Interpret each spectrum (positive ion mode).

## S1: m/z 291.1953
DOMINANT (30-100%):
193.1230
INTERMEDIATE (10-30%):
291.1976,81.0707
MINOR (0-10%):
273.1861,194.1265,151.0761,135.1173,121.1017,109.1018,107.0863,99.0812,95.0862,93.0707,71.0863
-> Ion formula C18H27O3+; adduct and structure open. (p = 0.99). RT 837 s.
Peaks: 71.0863 C5H11+ | 81.0707 C6H9+ | 93.0707 C7H9+ | 95.0862 C7H11+ | 99.0812 C6H11O+ | 107.0863 C8H11+ | 121.1017 C9H13+ | 135.1173 C10H15+ | 151.0761 C9H11O2+ | 193.1230 C12H17O2+ (C6H10O lost) | 273.1861 C18H25O2+ (H2O lost) | 291.1976 C18H27O3+ precursor

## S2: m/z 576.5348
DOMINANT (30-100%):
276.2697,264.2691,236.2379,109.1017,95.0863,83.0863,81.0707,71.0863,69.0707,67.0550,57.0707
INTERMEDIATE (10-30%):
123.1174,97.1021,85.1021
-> Lipid: Cer 37:3;O2 (C37H69NO3, [M+H]+). RT 838 s.
Peaks: 57.0707 C4H9+ | 67.0550 C5H7+ | 69.0707 C5H9+ | 71.0863 C5H11+ | 81.0707 C6H9+ | 83.0863 C6H11+ | 85.1021 C6H13+ | 95.0863 C7H11+ | 97.1021 C7H13+ | 109.1017 C8H13+ | 123.1174 C9H15+ | 236.2379 C16H30N+ | 264.2691 C18H34N+ | 276.2697 C19H34N+

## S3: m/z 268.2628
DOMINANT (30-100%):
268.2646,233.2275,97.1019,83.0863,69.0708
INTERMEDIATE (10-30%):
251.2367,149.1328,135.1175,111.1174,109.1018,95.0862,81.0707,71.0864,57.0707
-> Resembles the [M+H]+ spectrum of FA 18:1 amide (m/z 282.2791); the precursor differs by -CH2. 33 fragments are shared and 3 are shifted. Likely C17H33NO, observed as [M+H]+. Likely change: one CH2 fewer (demethylated form or lower homolog). RT 839 s.
Peaks: 57.0707 C4H9+ | 69.0708 C5H9+ | 71.0864 C5H11+ | 81.0707 C6H9+ | 83.0863 C6H11+ | 95.0862 C7H11+ | 97.1019 C7H13+ | 109.1018 C8H13+ | 111.1174 C8H15+ | 135.1175 C10H15+ | 233.2275 C17H29+ (H2O + NH3 lost) | 268.2646 C17H34NO+ precursor

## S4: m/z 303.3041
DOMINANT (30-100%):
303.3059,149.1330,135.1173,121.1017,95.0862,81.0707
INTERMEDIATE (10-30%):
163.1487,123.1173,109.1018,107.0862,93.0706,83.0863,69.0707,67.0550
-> Ion formula C22H39+; adduct and structure open. (p = 1.00). RT 834 s.
Possible structures for C22H38 [M+H]+ (probability): CCC=CCC=CCC=CCC=CCCCCCCCCC (in silico): 0.11 | not listed: 0.89
Peaks: 67.0550 C5H7+ | 69.0707 C5H9+ | 81.0707 C6H9+ | 83.0863 C6H11+ | 93.0706 C7H9+ | 95.0862 C7H11+ | 107.0862 C8H11+ | 109.1018 C8H13+ | 121.1017 C9H13+ | 123.1173 C9H15+ | 135.1173 C10H15+ | 149.1330 C11H17+ | 163.1487 C12H19+ | 303.3059 C22H39+ precursor

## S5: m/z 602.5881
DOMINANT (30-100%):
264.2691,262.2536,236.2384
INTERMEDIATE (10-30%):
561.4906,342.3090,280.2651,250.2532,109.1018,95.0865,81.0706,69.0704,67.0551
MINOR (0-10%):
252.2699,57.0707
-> Fragments are those of a ceramide. Mass fits Cer 40:2;O2, C40H77NO3, as [M+H-H2O]+. Sum composition; the individual chains are not resolved. RT 833 s.
Peaks: 57.0707 C4H9+ | 67.0551 C5H7+ | 69.0704 C5H9+ | 81.0706 C6H9+ | 95.0865 C7H11+ | 109.1018 C8H13+ | 236.2384 C16H30N+ | 250.2532 C17H32N+ | 252.2699 C17H34N+ | 262.2536 C18H32N+ | 264.2691 C18H34N+ | 280.2651 C18H34NO+

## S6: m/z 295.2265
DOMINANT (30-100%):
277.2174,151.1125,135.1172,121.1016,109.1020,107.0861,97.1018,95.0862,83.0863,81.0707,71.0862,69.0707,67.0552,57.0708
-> C18H30O3, [M+H]+: FA 18:3;O or an isomer (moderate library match). Compound class: fatty acid. RT 833 s.
Peaks: 57.0708 C4H9+ | 67.0552 C5H7+ | 69.0707 C5H9+ | 71.0862 C5H11+ | 81.0707 C6H9+ | 83.0863 C6H11+ | 95.0862 C7H11+ | 97.1018 C7H13+ | 107.0861 C8H11+ | 109.1020 C8H13+ | 121.1016 C9H13+ | 135.1172 C10H15+ | 151.1125 C10H15O+ | 277.2174 C18H29O2+ (H2O lost)

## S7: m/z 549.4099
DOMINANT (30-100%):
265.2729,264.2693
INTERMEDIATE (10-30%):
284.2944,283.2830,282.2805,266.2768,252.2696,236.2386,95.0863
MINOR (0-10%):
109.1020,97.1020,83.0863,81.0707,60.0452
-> Lipid HexCer 22:1;O2 (C28H53NO8, [M+NH4]+); chains and positions are not fixed. (p = 1.00). RT 837 s.
Peaks: 60.0452 C2H6NO+ | 81.0707 C6H9+ | 83.0863 C6H11+ | 95.0863 C7H11+ | 97.1020 C7H13+ | 109.1020 C8H13+ | 236.2386 C16H30N+ | 252.2696 C17H34N+ | 264.2693 C18H34N+ | 282.2805 C18H36NO+

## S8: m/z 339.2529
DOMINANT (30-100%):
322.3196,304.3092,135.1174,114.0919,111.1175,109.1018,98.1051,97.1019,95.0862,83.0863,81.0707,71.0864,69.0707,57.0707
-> Ion formula C20H35O4+; adduct and structure open. This ion alone may not settle the call. (p = 0.91). RT 837 s.
Peaks: 57.0707 C4H9+ | 69.0707 C5H9+ | 71.0864 C5H11+ | 81.0707 C6H9+ | 83.0863 C6H11+ | 95.0862 C7H11+ | 97.1019 C7H13+ | 109.1018 C8H13+ | 111.1175 C8H15+ | 135.1174 C10H15+

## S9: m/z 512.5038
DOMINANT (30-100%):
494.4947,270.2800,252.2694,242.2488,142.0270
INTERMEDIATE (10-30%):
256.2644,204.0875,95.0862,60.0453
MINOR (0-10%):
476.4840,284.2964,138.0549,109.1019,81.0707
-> Lipid Cer 32:0;O2 (C32H65NO3, [M+H]+); chains and positions are not fixed. (p = 0.95). RT 834 s.
Peaks: 60.0453 C2H6NO+ | 81.0707 C6H9+ | 95.0862 C7H11+ | 109.1019 C8H13+ | 242.2488 C15H32NO+ | 252.2694 C17H34N+ | 256.2644 C16H34NO+ | 270.2800 C17H36NO+ | 284.2964 C18H38NO+ | 476.4840 C32H62NO+ (2 H2O lost) | 494.4947 C32H64NO2+ (H2O lost)

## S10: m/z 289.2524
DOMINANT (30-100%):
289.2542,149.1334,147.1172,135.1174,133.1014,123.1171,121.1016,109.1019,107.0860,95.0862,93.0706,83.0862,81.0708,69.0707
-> Ion formula C20H33O+; adduct and structure open. (p = 1.00). RT 834 s.
Peaks: 69.0707 C5H9+ | 81.0708 C6H9+ | 83.0862 C6H11+ | 93.0706 C7H9+ | 95.0862 C7H11+ | 107.0860 C8H11+ | 109.1019 C8H13+ | 121.1016 C9H13+ | 123.1171 C9H15+ | 133.1014 C10H13+ | 135.1174 C10H15+ | 147.1172 C11H15+ | 149.1334 C11H17+ | 289.2542 C20H33O+ precursor

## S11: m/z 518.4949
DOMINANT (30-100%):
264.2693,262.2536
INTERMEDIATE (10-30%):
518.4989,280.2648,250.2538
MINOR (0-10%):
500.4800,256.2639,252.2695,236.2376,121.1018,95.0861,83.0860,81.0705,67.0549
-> Ion formula C34H64NO2+; adduct and structure open. Likely class: Sphingolipids. (p = 1.00). RT 837 s.
Peaks: 95.0861 C7H11+ | 121.1018 C9H13+ | 236.2376 C16H30N+ | 250.2538 C17H32N+ | 252.2695 C17H34N+ | 256.2639 C16H34NO+ | 262.2536 C18H32N+ | 264.2693 C18H34N+ | 280.2648 C18H34NO+ | 518.4989 C34H64NO2+ precursor

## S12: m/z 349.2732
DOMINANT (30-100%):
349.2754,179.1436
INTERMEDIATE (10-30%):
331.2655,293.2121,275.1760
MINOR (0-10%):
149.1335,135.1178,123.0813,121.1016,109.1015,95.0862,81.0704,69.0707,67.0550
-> Ion formula C22H37O3+; adduct and structure open. (p = 0.99). RT 833 s.
Peaks: 67.0550 C5H7+ | 69.0707 C5H9+ | 81.0704 C6H9+ | 95.0862 C7H11+ | 109.1015 C8H13+ | 121.1016 C9H13+ | 123.0813 C8H11O+ | 135.1178 C10H15+ | 149.1335 C11H17+ | 179.1436 C12H19O+ | 293.2121 C18H29O3+ (C4H8 lost) | 331.2655 C22H35O2+ (H2O lost) | 349.2754 C22H37O3+ precursor

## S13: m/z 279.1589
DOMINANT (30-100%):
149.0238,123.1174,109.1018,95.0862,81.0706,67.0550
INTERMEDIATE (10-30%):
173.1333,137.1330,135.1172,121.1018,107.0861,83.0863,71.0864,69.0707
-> Ion C16H23O4+, likely [M+H]+ of C16H22O4; structure open. (p = 0.99). RT 834 s.
Peaks: 67.0550 C5H7+ | 69.0707 C5H9+ | 71.0864 C5H11+ | 81.0706 C6H9+ | 83.0863 C6H11+ | 95.0862 C7H11+ | 107.0861 C8H11+ | 109.1018 C8H13+ | 121.1018 C9H13+ | 123.1174 C9H15+ | 135.1172 C10H15+ | 137.1330 C10H17+ | 149.0238 C8H5O3+ | 173.1333 C13H17+

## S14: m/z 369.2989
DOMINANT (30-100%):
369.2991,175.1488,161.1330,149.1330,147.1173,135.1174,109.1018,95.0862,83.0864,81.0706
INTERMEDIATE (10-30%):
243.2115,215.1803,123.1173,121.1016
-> Ion formula C22H41O4+; adduct and structure open. (p = 0.95). RT 839 s.
Peaks: 81.0706 C6H9+ | 83.0864 C6H11+ | 95.0862 C7H11+ | 109.1018 C8H13+ | 121.1016 C9H13+ | 123.1173 C9H15+ | 135.1174 C10H15+ | 147.1173 C11H15+ | 149.1330 C11H17+ | 161.1330 C12H17+ | 175.1488 C13H19+ | 369.2991 C22H41O4+ precursor

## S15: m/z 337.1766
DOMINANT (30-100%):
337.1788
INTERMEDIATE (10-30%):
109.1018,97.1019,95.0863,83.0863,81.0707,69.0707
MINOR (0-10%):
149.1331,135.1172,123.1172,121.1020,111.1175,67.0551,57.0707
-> Ion C20H26NaO3+, likely [M+Na]+ of C20H26O3; structure open. (p = 0.93). RT 835 s.
Peaks: 57.0707 C4H9+ | 67.0551 C5H7+ | 69.0707 C5H9+ | 81.0707 C6H9+ | 83.0863 C6H11+ | 95.0863 C7H11+ | 97.1019 C7H13+ | 109.1018 C8H13+ | 111.1175 C8H15+ | 121.1020 C9H13+ | 123.1172 C9H15+ | 135.1172 C10H15+ | 149.1331 C11H17+ | 337.1788 C20H26NaO3+ precursor

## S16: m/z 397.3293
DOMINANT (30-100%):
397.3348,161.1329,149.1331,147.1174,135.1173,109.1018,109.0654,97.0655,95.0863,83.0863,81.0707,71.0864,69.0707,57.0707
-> Formula C24H44O4 ([M+H]+), rings plus double bonds: 3. No structure assigned. RT 836 s.
Peaks: 57.0707 C4H9+ | 69.0707 C5H9+ | 71.0864 C5H11+ | 81.0707 C6H9+ | 83.0863 C6H11+ | 95.0863 C7H11+ | 97.0655 C6H9O+ | 109.0654 C7H9O+ | 109.1018 C8H13+ | 135.1173 C10H15+ | 147.1174 C11H15+ | 149.1331 C11H17+ | 161.1329 C12H17+ | 397.3348 C24H45O4+ precursor

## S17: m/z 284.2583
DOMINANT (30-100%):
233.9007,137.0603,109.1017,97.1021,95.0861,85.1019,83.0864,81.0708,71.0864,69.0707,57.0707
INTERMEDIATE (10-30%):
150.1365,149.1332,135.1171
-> Ion formula C17H34NO2+; adduct and structure open. (p = 1.00). RT 834 s.
Peaks: 57.0707 C4H9+ | 69.0707 C5H9+ | 71.0864 C5H11+ | 81.0708 C6H9+ | 83.0864 C6H11+ | 85.1019 C6H13+ | 95.0861 C7H11+ | 97.1021 C7H13+ | 109.1017 C8H13+ | 135.1171 C10H15+ | 149.1332 C11H17+

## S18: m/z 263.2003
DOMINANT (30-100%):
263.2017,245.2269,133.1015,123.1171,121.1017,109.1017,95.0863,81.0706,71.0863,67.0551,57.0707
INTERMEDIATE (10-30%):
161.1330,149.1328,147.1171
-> Ion formula C17H27O2+; adduct and structure open. Likely class: Fatty Acyls. (p = 1.00). RT 838 s.
Peaks: 57.0707 C4H9+ | 67.0551 C5H7+ | 71.0863 C5H11+ | 81.0706 C6H9+ | 95.0863 C7H11+ | 109.1017 C8H13+ | 121.1017 C9H13+ | 123.1171 C9H15+ | 133.1015 C10H13+ | 147.1171 C11H15+ | 149.1328 C11H17+ | 161.1330 C12H17+ | 263.2017 C17H27O2+ precursor

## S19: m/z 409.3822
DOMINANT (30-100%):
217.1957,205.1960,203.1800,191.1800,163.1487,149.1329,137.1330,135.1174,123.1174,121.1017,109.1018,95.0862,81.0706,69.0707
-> Ion formula C30H49+; adduct and structure open. (p = 1.00). RT 840 s.
Peaks: 69.0707 C5H9+ | 81.0706 C6H9+ | 95.0862 C7H11+ | 109.1018 C8H13+ | 121.1017 C9H13+ | 123.1174 C9H15+ | 135.1174 C10H15+ | 137.1330 C10H17+ | 149.1329 C11H17+ | 163.1487 C12H19+ | 191.1800 C14H23+ | 203.1800 C15H23+ | 205.1960 C15H25+ | 217.1957 C16H25+

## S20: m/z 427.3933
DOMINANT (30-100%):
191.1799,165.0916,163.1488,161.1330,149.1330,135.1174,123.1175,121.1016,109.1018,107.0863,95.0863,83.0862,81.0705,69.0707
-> Ion C30H51O+, likely [M+H]+ of C30H50O; structure open. Likely class: Prenol lipids. (p = 0.93). RT 835 s.
Possible structures for C30H50O [M+H]+ (probability): Friedelin, CC1C(=O)CCC2C1(C)CCC1C2(C)CCC2(C)C3CC(C)(C)CCC3(C)CCC12C: 0.48 | Germanicol, CC1(C)C=C2C3CCC4C5(C)CCC(O)C(C)(C)C5CCC4(C)C3(C)CCC2(C)CC1: 0.08 | CC1C(=O)CCC2C1(C)CCC1(C)C3(C)CCC4(C)CCC(C)(C)CC4C3CCC21C: 0.05 | CC1CC(C)(C)CC2C1CCC1(C)C3CCC4(C)C(C)C(=O)CCC4C3(C)CCC21C: 0.03 | not listed: 0.36
Peaks: 69.0707 C5H9+ | 81.0705 C6H9+ | 83.0862 C6H11+ | 95.0863 C7H11+ | 107.0863 C8H11+ | 109.1018 C8H13+ | 121.1016 C9H13+ | 123.1175 C9H15+ | 135.1174 C10H15+ | 149.1330 C11H17+ | 161.1330 C12H17+ | 163.1488 C12H19+ | 191.1799 C14H23+

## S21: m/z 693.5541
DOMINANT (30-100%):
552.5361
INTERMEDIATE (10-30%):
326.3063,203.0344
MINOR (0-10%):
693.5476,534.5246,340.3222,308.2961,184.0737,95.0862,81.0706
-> Ion formula C37H78N2O7P+; adduct and structure open. Likely class: Organic phosphoric acids and derivatives. (p = 0.97). RT 835 s.
Peaks: 184.0737 C5H15NO4P+ | 326.3063 C20H40NO2+ | 552.5361 C35H70NO3+

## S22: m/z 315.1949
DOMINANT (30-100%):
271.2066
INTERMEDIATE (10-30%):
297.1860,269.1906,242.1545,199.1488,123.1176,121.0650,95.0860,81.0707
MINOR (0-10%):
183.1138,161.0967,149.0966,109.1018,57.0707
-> Ion formula C20H27O3+; adduct and structure open. (p = 0.99). RT 835 s.
Peaks: 57.0707 C4H9+ | 81.0707 C6H9+ | 95.0860 C7H11+ | 109.1018 C8H13+ | 121.0650 C8H9O+ | 123.1176 C9H15+ | 149.0966 C10H13O+ | 161.0967 C11H13O+ | 199.1488 C15H19+ | 269.1906 C19H25O+ (CH2O2 lost) | 271.2066 C19H27O+ (CO2 lost) | 297.1860 C20H25O2+ (H2O lost)

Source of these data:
Source given for the study: cereal vinegar sediment (food)
Mass spectrometer: Q Exactive HF-X
Material: cereal vinegar sediment
Method: positive mode, HSS T3, Q Exactive HF-X
Extract: 80% methanol
Project: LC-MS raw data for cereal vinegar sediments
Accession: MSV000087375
